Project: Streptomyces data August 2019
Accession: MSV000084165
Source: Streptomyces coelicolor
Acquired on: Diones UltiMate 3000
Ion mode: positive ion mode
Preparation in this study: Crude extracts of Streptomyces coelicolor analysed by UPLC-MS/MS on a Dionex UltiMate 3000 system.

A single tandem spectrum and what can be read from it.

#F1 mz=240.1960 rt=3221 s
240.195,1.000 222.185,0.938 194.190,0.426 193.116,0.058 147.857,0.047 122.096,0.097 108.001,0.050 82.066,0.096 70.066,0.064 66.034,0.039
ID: The ion is C14H26NO2+. Confidence 1.00.
Assigned peaks: 66.034 = C4H4N+ (C10H22O2 lost) | 70.066 = C4H8N+ (C10H18O2 lost) | 82.066 = C5H8N+ (C9H18O2 lost) | 122.096 = C8H12N+ (C6H14O2 lost) | 194.190 = C13H24N+ (CH2O2 lost) | 222.185 = C14H24NO+ (H2O lost) | 240.195 = precursor
